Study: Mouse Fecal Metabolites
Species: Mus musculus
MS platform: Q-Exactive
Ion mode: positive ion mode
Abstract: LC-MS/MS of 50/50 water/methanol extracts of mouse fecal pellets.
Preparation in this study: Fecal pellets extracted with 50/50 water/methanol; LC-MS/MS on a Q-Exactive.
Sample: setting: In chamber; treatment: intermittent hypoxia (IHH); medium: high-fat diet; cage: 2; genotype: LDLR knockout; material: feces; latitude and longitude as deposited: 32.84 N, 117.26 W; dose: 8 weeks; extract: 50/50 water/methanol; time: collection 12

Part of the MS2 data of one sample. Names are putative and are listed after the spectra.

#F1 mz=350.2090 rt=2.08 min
70.0654 = 41 C4H8N+
72.0810 = 33 C4H10N+
74.0603 = 6 C3H8NO+
84.0445 = 14 C4H6NO+
84.0809 = 13 C5H10N+
86.0965 = 100 C5H12N+
110.0713 = 8 C5H8N3+
112.1134 = 7 C7H14N+
116.0707 = 15 C5H10NO2+
120.0809 = 50 C8H10N+
129.1024 = 14 C6H13N2O+
132.1022 = 7 C6H14NO2+
136.0759 = 58 C8H10NO+
143.1200 = 8
145.1016 = 6 C11H13+
159.1158 = 8 C12H15+
166.0865 = 6 C9H12NO2+
170.0811 = 28 C8H12NO3+
182.0813 = 27 C9H12NO3+
187.1089 = 5 C8H15N2O3+
193.0974 = 43 C10H13N2O2+
207.1165 = 13 C16H15+
221.0958 = 8 C16H13O+
227.1830 = 7
233.1649 = 13 C14H21N2O+
239.1366 = 7
253.1525 = 12 C13H21N2O3+ loss of C5H7NO
273.1842 = 10
#F2 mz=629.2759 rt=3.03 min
70.0653 = 56 C4H8N+
72.0809 = 21 C4H10N+
84.0814 = 6 C5H10N+
86.0964 = 100 C5H12N+
120.0807 = 23 C8H10N+
126.0221 = 59 C2H8NO3S+
134.0466 = 18
136.0774 = 14
148.0768 = 11 C9H10NO+
166.0882 = 16 C6H16NO2S+
197.1339 = 11 C15H17+
201.1267 = 22 C14H17O+
209.1352 = 6 C13H21S+
215.1429 = 7 C15H19O+
227.1456 = 7 C13H23OS+
253.1986 = 18 C16H29S+
255.2143 = 16 C16H31S+
317.2311 = 12
335.2365 = 44
336.2450 = 12
353.2495 = 9
460.2512 = 35
461.2615 = 10
478.2622 = 67
479.2745 = 21
496.2815 = 18
514.2929 = 21
532.3033 = 11
#F3 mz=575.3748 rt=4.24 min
81.0700 = 19 C6H9+
86.0972 = 13 C5H12N+
95.0864 = 16 C7H11+
104.1069 = 20 C5H14NO+
107.0866 = 14 C8H11+
109.1012 = 19 C8H13+
126.0220 = 65 C2H8NO3S+
133.1026 = 12 C10H13+
135.1184 = 11
145.1013 = 29 C11H13+
147.1186 = 13
159.1166 = 38 C12H15+
161.1346 = 13 C9H21S+
171.1189 = 12 C10H19S+
173.1346 = 12 C10H21S+
184.0733 = 57
199.1515 = 15 C12H23S+
213.1670 = 11 C13H25S+
250.1116 = 17 C10H20NO4S+
253.1946 = 22 C19H25+
379.2991 = 36
380.3105 = 12
447.3537 = 13
504.3150 = 100 C29H46NO4S+ loss of H9NO3
505.3177 = 42
506.3250 = 11
522.3255 = 71 C29H48NO5S+ loss of 2 H2O + NH3
523.3287 = 32
#F4 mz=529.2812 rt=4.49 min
69.0706 = 5 C5H9+
81.0701 = 9 C6H9+
83.0862 = 6 C6H11+
93.0708 = 8 C7H9+
95.0856 = 11 C7H11+
97.1021 = 8 C7H13+
104.1080 = 6
107.0867 = 8 C8H11+
109.1013 = 10 C8H13+
121.1026 = 7 C9H13+
131.0874 = 5
133.1026 = 6 C10H13+
135.1182 = 5 C10H15+
145.1013 = 9 C11H13+
159.1169 = 9 C12H15+
173.1350 = 7 C10H21S+
184.0744 = 4
253.1986 = 6 C16H29S+
269.1907 = 10 C19H25O+
324.2213 = 5
355.1941 = 5 C19H31O4S+
377.2899 = 5
395.2944 = 48 C24H43O2S+
396.2983 = 16
397.3081 = 10
413.3049 = 100 C24H45O3S+
414.3092 = 33
415.3245 = 6
#F5 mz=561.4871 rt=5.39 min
57.0703 = 25 C4H9+
67.0545 = 27 C5H7+
69.0701 = 21 C5H9+
71.0857 = 23 C5H11+
81.0700 = 43 C6H9+
83.0857 = 20 C6H11+
85.1013 = 12 C6H13+
87.0441 = 20 C4H7O2+
89.0596 = 17
93.0708 = 11 C7H9+
95.0855 = 49 C7H11+
97.1011 = 18 C7H13+
103.0390 = 37 C4H7O3+
107.0868 = 15 C8H11+
109.1013 = 25 C8H13+
119.0855 = 12 C9H11+
121.1028 = 13
123.1170 = 15 C9H15+
131.0721 = 9
131.0873 = 10
135.1172 = 14 C10H15+
145.1032 = 8
159.1191 = 10
184.0759 = 8
242.2841 = 21
447.3571 = 9
543.4799 = 13 C36H63O3+ loss of H2O
561.4870 = 100 C36H65O4+ (precursor)
#F6 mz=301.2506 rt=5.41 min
67.0545 = 17 C5H7+
81.0699 = 40 C6H9+
91.0541 = 23 C7H7+
93.0698 = 24 C7H9+
95.0854 = 40 C7H11+
105.0698 = 33 C8H9+
107.0855 = 26 C8H11+
109.1012 = 35 C8H13+
119.0855 = 27 C9H11+
121.1012 = 28 C9H13+
123.1168 = 19 C9H15+
131.0856 = 25 C10H11+
133.1013 = 32 C10H13+
135.1169 = 42 C10H15+
145.1013 = 24 C11H13+
147.1169 = 38 C11H15+
149.0961 = 18
149.1325 = 19 C11H17+
159.1166 = 20 C12H15+
161.1323 = 28 C12H17+
173.1325 = 29 C13H17+
175.1481 = 21 C13H19+
187.1482 = 17 C14H19+
189.1638 = 24 C14H21+
201.1639 = 22 C15H21+
283.2411 = 100 C21H31+ loss of H2O
284.2445 = 29
301.2514 = 42 C21H33O+ (precursor)

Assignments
F1 (350.2090): C18H28N3O4+; most likely C18H27N3O4 as [M+H]+. No structure assigned. Estimated probability 0.94.
F2 (629.2759): Ion formula C26H49N2O11S2+; adduct and structure open. Another ion of the same compound would help confirm this. Estimated probability 0.91.
F3 (575.3748): Formula only (level 4): C29H51NO7S, [M+NH4]+.
F4 (529.2812): Ion formula C27H45O8S+; adduct and structure open. Class: Steroids and steroid derivatives. Estimated probability 0.96.
F5 (561.4871): Ion formula C36H65O4+; adduct and structure open.
Candidates for C36H66O5 [M+H-H2O]+, with the chance of each: CCCCCCC(O)CC=CCCCCCCCC(=O)OC(=O)CCCCCCCC=CCC(O)CCCCCC: 0.04; CCCCCC=CCC(CCCCCCCCC(=O)O)OC(CC=CCCCCC)CCCCCCCCC(=O)O: 0.04; CCCCCCC(CC=CCCCCCCCC(=O)O)OC(CC=CCCCCCCCC(=O)O)CCCCCC: 0.04; CCCCCCC(O)CC=CCCCCCCCC(=O)OC(CC=CCCCCCCCC(=O)O)CCCCCC: 0.03; other: 0.85
F6 (301.2506): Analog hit: Androsterone | CC12CCC3C(CCC4CC(O)CCC43C)C1CCC2=O | [M+H-H2O]+ | delta +28.0313 | +C2H4. (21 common, 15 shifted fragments) That gives C21H33O+. The link is tentative.
